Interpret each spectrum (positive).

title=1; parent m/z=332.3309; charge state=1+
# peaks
58.065 (0.37) <C3H8N+>
91.054 (1.00) <C7H7+>
240.269 (0.23) <C16H34N+ loss of C7H8>
332.331 (0.33) <C23H42N+ (precursor)>
[M]+ of C23H42N: Benzyl-dimethyl-tetradecylammonium, CCCCCCCCCCCCCC[N+](C)(C)Cc1ccccc1, or an isomer much like it. Class: Benzene and substituted derivatives. Retention time: 0.7 min. Energy setting: 50.
Candidates for C23H42N [M]+, with the chance of each: Benzyl-dimethyl-tetradecylammonium, CCCCCCCCCCCCCC[N+](C)(C)Cc1ccccc1: 0.97; other: 0.03

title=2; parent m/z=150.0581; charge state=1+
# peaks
56.049 (1.00) <C3H6N+ loss of C2H6O2S>
61.011 (0.74) <C2H5S+ loss of C3H7NO2>
74.024 (0.07) <C2H4NO2+ loss of C3H8S>
87.026 (0.09) <C4H7S+ loss of CH5NO2>
89.880 (0.06)
102.055 (0.10) <C4H8NO2+ loss of CH4S>
104.052 (0.39) <C4H10NS+ loss of CH2O2>
133.032 (0.17) <C5H9O2S+ loss of NH3>
Level 2: Methionine | C5H11NO2S | [M+H]+ | O=C(O)C(N)CCSC. (Organic acids and derivatives / Carboxylic acids and derivatives). Retention time: 0.7 min. Energy setting: 50.

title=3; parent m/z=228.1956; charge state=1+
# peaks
55.054 (0.64) <C4H7+>
67.054 (0.58) <C5H7+>
69.070 (0.34) <C5H9+>
70.065 (0.25)
72.081 (0.31)
81.070 (0.37) <C6H9+>
83.086 (0.17) <C6H11+>
84.081 (0.44)
85.040 (0.15)
95.085 (1.00) <C7H11+>
97.101 (0.22) <C7H13+>
99.092 (0.17)
108.089 (0.23)
109.101 (0.38) <C8H13+>
127.087 (0.42)
183.113 (0.22)
183.150 (0.21)
211.144 (0.70)
The ion is C13H26NO2+. Retention time: 0.7 min. Energy setting: 50.

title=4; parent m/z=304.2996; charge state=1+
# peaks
58.065 (0.36) <C3H8N+>
91.054 (1.00) <C7H7+>
212.237 (0.25) <C14H30N+ loss of C7H8>
248.139 (0.16)
304.300 (0.33) <C21H38N+ (precursor)>
The ion is C21H38N+. Class: Benzene and substituted derivatives. Retention time: 0.7 min. Energy setting: 50.

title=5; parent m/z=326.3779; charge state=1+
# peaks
55.054 (0.01) <C4H7+>
57.070 (0.13) <C4H9+>
58.065 (0.08) <C3H8N+>
71.085 (0.03) <C5H11+>
77.913 (0.01)
83.086 (0.01)
85.101 (0.01) <C6H13+>
165.941 (0.01)
184.206 (0.02) <C12H26N+>
186.222 (0.24) <C12H28N+>
223.821 (0.01)
238.765 (0.01)
275.935 (0.01)
326.378 (1.00) <C22H48N+ (precursor)>
The ion is C22H48N+. Class: Organonitrogen compounds. Retention time: 0.8 min. Energy setting: 50.

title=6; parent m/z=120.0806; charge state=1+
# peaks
56.050 (0.09) <C3H6N+ loss of C5H4>
74.060 (0.10)
77.039 (0.03) <C6H5+ loss of C2H5N>
91.054 (0.06) <C7H7+ loss of CH3N>
93.070 (0.09) <C7H9+ loss of HCN>
103.054 (0.51) <C8H7+ loss of NH3>
120.081 (1.00) <C8H10N+ (precursor)>
The ion is C8H10N+. May be an in-source fragment. Retention time: 0.8 min. Energy setting: 50.

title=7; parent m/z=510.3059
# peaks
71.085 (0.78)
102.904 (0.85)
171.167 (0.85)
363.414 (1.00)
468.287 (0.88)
No annotation. Retention time: 0.8 min. Energy setting: 50.

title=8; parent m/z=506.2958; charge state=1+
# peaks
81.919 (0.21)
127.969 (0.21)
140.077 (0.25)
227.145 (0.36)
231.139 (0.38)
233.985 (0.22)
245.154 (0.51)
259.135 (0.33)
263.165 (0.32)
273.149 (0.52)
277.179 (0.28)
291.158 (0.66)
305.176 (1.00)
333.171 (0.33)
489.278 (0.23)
Unassigned. Retention time: 0.8 min. Energy setting: 50.

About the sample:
Source: Escherichia coli
MS platform: Thermo Orbitrap Exploris 240
This injection: strain: clinical isolate; time: 4 h; dose: 4x MIC; material: culture supernatant
Dataset: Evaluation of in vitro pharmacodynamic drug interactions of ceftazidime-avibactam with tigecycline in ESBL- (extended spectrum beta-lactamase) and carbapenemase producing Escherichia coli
